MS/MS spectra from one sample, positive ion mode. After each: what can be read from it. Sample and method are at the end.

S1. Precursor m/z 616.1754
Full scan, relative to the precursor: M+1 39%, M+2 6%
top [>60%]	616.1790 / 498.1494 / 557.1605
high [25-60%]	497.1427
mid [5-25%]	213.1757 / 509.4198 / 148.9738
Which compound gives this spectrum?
No confident match or formula. Retention time: 519 s. CE 50.

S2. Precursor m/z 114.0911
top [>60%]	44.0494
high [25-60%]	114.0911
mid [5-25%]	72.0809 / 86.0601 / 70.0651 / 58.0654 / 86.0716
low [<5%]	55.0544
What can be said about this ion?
Assigned ions: 86.0601 C4H8NO+, 72.0809 C4H10N+, 70.0651 C4H8N+, 58.0654 C3H8N+, 55.0544 C4H7+, 44.0494 C2H6N+. Ion formula C6H12NO+; adduct and structure open. Retention time: 519 s. CE 50.

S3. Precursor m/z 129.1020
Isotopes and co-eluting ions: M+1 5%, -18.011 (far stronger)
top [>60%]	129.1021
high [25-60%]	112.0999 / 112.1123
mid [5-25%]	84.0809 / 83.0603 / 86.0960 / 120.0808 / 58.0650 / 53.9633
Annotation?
Assigned ions: 86.0960 C5H12N+, 84.0809 C5H10N+, 83.0603 C4H7N2+, 58.0650 C3H8N+. Ion formula C6H13N2O+; adduct and structure open. Retention time: 520 s. CE 50.
Chance of each structure for C6H12N2O [M+H]+: 1-oxido-4-aza-1-azoniabicyclo[2.2.2]octane, [O-][N+]12CCN(CC1)CC2 0.21; 6-hydroxy-1,6-diazabicyclo[3.2.1]octane, ON1CN2CCCC1C2 0.04; not listed 0.75

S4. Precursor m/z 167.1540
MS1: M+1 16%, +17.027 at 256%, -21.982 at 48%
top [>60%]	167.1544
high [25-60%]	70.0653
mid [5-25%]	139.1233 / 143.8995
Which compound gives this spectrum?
Fragments: 139.1233 C8H15N2+, 70.0653 C4H8N+. Ion formula C10H19N2+; adduct and structure open. Retention time: 521 s. CE 50.

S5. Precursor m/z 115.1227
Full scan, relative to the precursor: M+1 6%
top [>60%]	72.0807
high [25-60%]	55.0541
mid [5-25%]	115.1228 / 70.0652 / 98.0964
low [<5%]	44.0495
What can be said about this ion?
Peaks explained: 98.0964 C6H12N+, 72.0807 C4H10N+, 70.0652 C4H8N+, 55.0541 C4H7+, 44.0495 C2H6N+. Ion C6H15N2+, likely [M+H]+ of C6H14N2; structure open. Retention time: 521 s. CE 50.
Chance of each structure for C6H14N2 [M+H]+: 2,4,5-trimethylimidazolidine, CC1NC(C)C(C)N1 0.05; 2-methyl-1,3-diazepane, CC1NCCCCN1 0.04; N'-ethenylbutane-1,4-diamine, C=CNCCCCN 0.04; 2-(aziridin-1-yl)-2-methylpropan-1-amine, CC(C)(CN)N1CC1 0.03; not listed 0.84

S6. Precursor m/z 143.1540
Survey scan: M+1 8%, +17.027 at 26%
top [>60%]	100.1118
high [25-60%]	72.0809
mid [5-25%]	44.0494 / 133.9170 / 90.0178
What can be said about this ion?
Ion formula C8H19N2+; adduct and structure open. Retention time: 521 s. CE 50.

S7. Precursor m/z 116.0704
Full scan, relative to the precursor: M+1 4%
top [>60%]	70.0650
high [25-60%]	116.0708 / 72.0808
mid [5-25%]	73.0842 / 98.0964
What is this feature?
Peaks explained: 72.0808 C4H10N+, 70.0650 C4H8N+. Proline, O=C(O)C1CCCN1; C5H9NO2, [M+H]+. No standard was run. Likely class: Carboxylic acids and derivatives. Retention time: 520 s. CE 50.
Chance of each structure for C5H9NO2 [M+H]+: Proline, O=C(O)C1CCCN1 0.95; not listed 0.05

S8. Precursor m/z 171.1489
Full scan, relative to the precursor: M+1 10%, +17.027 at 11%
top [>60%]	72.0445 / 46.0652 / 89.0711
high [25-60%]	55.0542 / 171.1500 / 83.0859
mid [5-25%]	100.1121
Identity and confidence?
Peaks explained: 72.0445 C3H6NO+, 46.0652 C2H8N+. 3-Cyclohexyl-1,1-dimethylurea, CN(C)C(=O)NC1CCCCC1; C9H18N2O, [M+H]+. No standard was run. Likely class: Organic carbonic acids and derivatives. Retention time: 520 s. CE 50.
Chance of each structure for C9H18N2O [M+H]+: 3-Cyclohexyl-1,1-dimethylurea, CN(C)C(=O)NC1CCCCC1 0.92; not listed 0.08

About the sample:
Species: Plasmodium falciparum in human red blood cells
Instrument: Thermo Orbitrap Exploris 240
Sample metadata: time: 12 h; material: red blood cells; strain: PfD7-GFP; dose: 41 µM; health: infected; chromatography: HILIC; Atlantis Premier BEH Z-HILIC (100 x 2.1mm, 1.7um)
Dataset: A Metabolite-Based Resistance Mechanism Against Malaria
